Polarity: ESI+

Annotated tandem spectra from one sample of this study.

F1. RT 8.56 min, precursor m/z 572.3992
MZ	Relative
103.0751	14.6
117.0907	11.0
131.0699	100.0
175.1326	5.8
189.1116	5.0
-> Fragment formulas: 131.0699 C6H11O3+, 117.0907 C6H13O2+, 103.0751 C5H11O2+. C27H58NO11+; most likely C27H54O11 as [M+NH4]+. No structure assigned. Likely class: Organooxygen compounds.
Structure candidates for C27H54O11 [M+NH4]+, most likely first: 0.21 CC(O)COC(C)COC(C)COC(C)COC(C)COC(C)COC(C)COC(C)COC(C)C(=O)O (in silico); 0.06 CC(O)COC(C)COC(C)COC(C)C(=O)OC(C)COC(C)COC(C)COC(C)COC(C)CO; 0.04 CC(O)COC(C)COC(C)COC(C)COC(C)COC(C)COC(C)COC(C)COCCC(=O)O; 0.69 not listed

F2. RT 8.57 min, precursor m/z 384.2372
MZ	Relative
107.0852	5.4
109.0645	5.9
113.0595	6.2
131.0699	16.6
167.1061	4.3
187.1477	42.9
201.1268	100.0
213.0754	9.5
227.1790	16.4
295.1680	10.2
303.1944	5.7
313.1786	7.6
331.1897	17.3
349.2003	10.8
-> Fragment formulas: 331.1897 C20H27O4+, 201.1268 C14H17O+, 187.1477 C14H19+, 131.0699 C6H11O3+. C20H34NO6+; most likely C20H30O6 as [M+NH4]+. No structure assigned.

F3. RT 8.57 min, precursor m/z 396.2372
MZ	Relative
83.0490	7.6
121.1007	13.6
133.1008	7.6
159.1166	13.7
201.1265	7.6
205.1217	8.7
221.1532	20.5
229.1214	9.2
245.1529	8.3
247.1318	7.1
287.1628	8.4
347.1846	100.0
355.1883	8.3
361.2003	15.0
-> C21H34NO6+; most likely C21H30O6 as [M+NH4]+. No structure assigned.

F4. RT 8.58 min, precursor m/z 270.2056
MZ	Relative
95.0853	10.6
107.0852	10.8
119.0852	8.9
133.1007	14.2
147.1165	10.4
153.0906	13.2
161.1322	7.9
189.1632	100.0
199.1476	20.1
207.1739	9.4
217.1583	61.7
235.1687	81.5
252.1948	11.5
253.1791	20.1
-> C15H28NO3+; most likely C15H24O3 as [M+NH4]+. No structure assigned. Likely class: Prenol lipids.

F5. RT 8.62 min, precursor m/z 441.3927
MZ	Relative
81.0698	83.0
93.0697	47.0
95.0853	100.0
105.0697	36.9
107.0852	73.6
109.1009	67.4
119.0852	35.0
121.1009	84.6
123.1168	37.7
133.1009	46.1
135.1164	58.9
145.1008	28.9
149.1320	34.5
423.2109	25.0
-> Main product ions: 107.0852 C8H11+, 95.0853 C7H11+, 81.0698 C6H9+. C27H53O4+; most likely C27H52O4 as [M+H]+. No structure assigned.

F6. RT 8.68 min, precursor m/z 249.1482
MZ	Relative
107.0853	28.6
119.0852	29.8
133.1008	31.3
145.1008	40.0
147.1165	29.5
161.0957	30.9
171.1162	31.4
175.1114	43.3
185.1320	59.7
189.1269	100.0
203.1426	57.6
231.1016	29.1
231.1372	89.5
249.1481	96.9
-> Ion formula C15H21O3+; adduct and structure open. Likely class: Prenol lipids.

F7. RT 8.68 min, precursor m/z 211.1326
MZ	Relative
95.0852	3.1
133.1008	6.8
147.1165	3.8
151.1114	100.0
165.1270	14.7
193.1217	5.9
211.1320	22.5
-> Assigned ions: 193.1217 C12H17O2+, 165.1270 C11H17O+, 151.1114 C10H15O+. C12H19O3+; most likely C12H18O3 as [M+H]+. No structure assigned.
Structure candidates for C12H18O3 [M+H]+, most likely first: 0.21 Jasmonic acid, CCC=CCC1C(=O)CCC1CC(=O)O; 0.09 CCCc1oc(CCC(=O)O)c(C)c1C (in silico); 0.70 not listed

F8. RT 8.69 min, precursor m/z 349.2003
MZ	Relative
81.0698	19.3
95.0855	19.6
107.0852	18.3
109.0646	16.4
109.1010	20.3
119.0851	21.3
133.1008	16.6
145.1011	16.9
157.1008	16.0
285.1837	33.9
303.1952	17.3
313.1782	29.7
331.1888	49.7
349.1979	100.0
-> No annotation.

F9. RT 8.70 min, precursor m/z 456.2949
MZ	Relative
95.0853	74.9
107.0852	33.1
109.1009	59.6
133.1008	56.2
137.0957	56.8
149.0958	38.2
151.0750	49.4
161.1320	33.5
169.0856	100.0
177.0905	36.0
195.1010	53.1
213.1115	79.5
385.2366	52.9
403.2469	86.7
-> C24H42NO7+; most likely C24H38O7 as [M+NH4]+. No structure assigned.

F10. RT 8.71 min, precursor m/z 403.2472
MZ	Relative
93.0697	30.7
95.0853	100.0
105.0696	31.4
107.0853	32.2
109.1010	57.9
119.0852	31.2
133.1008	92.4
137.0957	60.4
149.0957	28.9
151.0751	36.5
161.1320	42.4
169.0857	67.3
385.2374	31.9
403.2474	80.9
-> Main product ions: 169.0857 C9H13O3+, 137.0957 C9H13O+, 109.1010 C8H13+, 95.0853 C7H11+. Ion formula C24H35O5+; adduct and structure open.

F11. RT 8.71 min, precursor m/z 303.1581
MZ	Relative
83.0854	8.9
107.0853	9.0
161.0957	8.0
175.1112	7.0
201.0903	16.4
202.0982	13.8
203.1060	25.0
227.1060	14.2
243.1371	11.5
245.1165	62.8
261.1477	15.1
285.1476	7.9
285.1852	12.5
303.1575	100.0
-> Ion formula C18H23O4+; adduct and structure open.

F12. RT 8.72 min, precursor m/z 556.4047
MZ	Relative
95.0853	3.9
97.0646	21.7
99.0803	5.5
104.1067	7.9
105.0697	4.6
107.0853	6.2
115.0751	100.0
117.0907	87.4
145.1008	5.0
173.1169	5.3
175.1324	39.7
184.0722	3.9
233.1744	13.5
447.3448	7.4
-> C27H58NO10+; most likely C27H54O10 as [M+NH4]+. No structure assigned.

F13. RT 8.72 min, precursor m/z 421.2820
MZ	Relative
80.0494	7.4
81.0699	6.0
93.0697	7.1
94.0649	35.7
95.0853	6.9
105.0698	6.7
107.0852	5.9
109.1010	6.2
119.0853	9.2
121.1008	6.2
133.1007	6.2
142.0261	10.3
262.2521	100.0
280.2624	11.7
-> Main product ions: 280.2624 C18H34NO+, 262.2521 C18H32N+, 94.0649 C6H8N+. C20H42N2O5P+; most likely C20H41N2O5P as [M+H]+. No structure assigned. Likely class: Organic phosphoric acids and derivatives.
Structure candidates for C20H41N2O5P [M+H]+, most likely first: 0.16 CCCCCCCCCC=CCCC=CC(O)C(N)COP(=O)(O)OCCN (in silico); 0.84 not listed

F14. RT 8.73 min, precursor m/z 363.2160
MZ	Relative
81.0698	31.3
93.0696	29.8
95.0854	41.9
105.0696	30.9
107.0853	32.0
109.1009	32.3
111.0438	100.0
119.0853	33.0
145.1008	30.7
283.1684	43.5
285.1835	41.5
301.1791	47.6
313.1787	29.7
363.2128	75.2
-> Ion formula C21H31O5+; adduct and structure open.

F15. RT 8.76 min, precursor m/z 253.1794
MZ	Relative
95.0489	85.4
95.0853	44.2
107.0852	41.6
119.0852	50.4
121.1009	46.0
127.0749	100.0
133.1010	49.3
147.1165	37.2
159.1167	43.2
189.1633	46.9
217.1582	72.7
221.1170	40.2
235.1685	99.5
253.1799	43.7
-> C15H25O3+; most likely C15H24O3 as [M+H]+. No structure assigned.

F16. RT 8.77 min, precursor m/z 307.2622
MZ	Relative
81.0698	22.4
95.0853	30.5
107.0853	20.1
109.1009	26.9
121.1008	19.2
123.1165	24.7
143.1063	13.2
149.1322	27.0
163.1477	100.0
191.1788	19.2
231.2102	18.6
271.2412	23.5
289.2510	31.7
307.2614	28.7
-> Ion formula C20H35O2+; adduct and structure open.

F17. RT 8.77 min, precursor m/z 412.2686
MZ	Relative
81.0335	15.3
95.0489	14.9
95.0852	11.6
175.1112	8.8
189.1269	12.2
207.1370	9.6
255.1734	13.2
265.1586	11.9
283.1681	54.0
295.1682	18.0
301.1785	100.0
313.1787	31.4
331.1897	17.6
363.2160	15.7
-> Fragment formulas: 301.1785 C19H25O3+, 283.1681 C19H23O2+. C22H38NO6+; most likely C22H34O6 as [M+NH4]+. No structure assigned.

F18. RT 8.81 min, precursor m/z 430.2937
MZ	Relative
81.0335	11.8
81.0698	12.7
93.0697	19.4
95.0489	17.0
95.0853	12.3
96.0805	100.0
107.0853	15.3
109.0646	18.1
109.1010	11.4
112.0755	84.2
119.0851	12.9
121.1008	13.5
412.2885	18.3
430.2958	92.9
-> Ion formula C26H40NO4+; adduct and structure open.

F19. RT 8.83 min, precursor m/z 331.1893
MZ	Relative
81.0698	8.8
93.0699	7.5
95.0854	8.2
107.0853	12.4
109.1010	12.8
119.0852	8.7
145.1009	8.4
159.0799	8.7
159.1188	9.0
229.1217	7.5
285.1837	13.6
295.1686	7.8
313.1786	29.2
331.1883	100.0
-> Peaks explained: 313.1786 C20H25O3+, 285.1837 C19H25O2+, 119.0852 C9H11+, 109.1010 C8H13+, 107.0853 C8H11+, 81.0698 C6H9+. Ion formula C20H27O4+; adduct and structure open.

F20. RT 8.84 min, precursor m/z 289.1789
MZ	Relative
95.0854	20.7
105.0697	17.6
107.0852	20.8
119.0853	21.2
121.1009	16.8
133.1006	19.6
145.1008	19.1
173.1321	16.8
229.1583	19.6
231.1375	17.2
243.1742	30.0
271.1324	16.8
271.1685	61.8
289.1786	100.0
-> Level 3: related to the [M+H-2H2O]+ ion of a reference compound, CC1CCC2(CO)C(C(=O)O)=CCCC2C1(C)CCC(CO)CCO, with -C2H6 (-30.0470 Da). That gives C18H25O3+. The formula is firmer than the structure.

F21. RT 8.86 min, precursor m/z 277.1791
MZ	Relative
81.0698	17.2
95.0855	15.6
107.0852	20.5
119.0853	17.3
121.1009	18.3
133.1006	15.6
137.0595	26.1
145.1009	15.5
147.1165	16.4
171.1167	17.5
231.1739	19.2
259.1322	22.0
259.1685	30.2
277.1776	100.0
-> Ion formula C17H25O3+; adduct and structure open.

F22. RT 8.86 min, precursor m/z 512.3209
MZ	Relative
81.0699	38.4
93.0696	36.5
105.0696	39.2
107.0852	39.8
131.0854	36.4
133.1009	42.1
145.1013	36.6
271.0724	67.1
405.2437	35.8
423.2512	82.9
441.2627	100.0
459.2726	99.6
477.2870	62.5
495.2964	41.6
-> C27H46NO8+; most likely C27H42O8 as [M+NH4]+. No structure assigned.

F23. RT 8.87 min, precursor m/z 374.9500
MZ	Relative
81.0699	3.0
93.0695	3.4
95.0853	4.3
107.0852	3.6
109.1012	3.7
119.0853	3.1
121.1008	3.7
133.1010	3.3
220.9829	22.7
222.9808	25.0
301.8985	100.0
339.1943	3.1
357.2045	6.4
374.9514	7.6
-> No annotation.

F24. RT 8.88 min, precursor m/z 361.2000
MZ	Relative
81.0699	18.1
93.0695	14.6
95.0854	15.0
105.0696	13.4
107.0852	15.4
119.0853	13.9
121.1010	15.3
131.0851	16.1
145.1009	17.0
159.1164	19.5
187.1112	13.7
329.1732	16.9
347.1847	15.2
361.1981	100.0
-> Fragment formulas: 329.1732 C20H25O4+, 159.1164 C12H15+, 131.0851 C10H11+, 81.0699 C6H9+. Ion formula C21H29O5+; adduct and structure open.

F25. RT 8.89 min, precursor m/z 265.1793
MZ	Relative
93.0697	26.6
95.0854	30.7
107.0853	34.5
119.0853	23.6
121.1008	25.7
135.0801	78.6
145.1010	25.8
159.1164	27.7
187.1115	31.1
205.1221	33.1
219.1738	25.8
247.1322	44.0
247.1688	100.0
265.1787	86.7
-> Main product ions: 247.1688 C16H23O2+, 135.0801 C9H11O+, 107.0853 C8H11+. Ion formula C16H25O3+; adduct and structure open.

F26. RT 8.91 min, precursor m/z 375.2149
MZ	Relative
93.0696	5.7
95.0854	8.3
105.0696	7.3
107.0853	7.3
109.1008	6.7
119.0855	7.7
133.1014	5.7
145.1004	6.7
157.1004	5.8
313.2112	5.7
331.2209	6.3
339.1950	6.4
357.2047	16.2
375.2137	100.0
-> Ion formula C22H31O5+; adduct and structure open.

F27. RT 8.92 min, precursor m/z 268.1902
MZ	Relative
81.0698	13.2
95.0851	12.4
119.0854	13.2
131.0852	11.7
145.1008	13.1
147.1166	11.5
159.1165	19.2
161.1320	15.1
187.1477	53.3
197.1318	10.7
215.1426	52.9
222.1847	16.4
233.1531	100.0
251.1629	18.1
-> Peaks explained: 251.1629 C15H23O3+, 233.1531 C15H21O2+, 222.1847 C14H24NO+, 215.1426 C15H19O+, 187.1477 C14H19+, 159.1165 C12H15+. C15H26NO3+; most likely C15H22O3 as [M+NH4]+. No structure assigned. Likely class: Prenol lipids.

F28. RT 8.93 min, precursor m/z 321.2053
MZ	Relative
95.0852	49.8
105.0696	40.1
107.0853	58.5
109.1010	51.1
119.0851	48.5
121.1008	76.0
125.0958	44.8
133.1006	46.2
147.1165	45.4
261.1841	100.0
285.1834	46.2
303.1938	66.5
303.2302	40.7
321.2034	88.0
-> Ion formula C19H29O4+; adduct and structure open.

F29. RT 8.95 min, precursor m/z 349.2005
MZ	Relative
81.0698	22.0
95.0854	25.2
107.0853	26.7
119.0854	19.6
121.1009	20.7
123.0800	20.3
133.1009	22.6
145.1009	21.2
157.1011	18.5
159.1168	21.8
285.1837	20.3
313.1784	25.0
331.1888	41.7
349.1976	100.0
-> No confident match or formula.

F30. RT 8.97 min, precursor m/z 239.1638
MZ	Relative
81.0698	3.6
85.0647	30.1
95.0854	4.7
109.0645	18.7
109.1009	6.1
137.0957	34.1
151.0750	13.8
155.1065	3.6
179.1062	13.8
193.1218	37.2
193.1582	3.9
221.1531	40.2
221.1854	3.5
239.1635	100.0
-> C14H23O3+; most likely C14H22O3 as [M+H]+. No structure assigned.

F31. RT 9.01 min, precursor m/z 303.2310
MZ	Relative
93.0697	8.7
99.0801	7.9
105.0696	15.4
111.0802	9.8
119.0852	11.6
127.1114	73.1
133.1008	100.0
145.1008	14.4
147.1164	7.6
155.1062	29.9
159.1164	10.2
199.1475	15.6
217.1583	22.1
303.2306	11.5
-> Main product ions: 217.1583 C15H21O+, 155.1062 C9H15O2+, 127.1114 C8H15O+. Ion formula C20H31O2+; adduct and structure open.

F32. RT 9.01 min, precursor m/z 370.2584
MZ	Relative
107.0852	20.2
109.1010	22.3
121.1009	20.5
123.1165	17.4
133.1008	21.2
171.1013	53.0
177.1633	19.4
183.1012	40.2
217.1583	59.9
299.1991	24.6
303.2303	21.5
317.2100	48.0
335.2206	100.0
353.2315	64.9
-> Fragment formulas: 353.2315 C20H33O5+, 335.2206 C20H31O4+, 171.1013 C9H15O3+. C20H36NO5+; most likely C20H32O5 as [M+NH4]+. No structure assigned.

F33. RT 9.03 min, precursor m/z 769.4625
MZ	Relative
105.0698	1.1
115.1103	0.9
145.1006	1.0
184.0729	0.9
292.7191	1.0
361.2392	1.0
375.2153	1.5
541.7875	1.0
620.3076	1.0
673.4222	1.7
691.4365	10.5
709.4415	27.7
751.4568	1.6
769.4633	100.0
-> No confident match or formula.
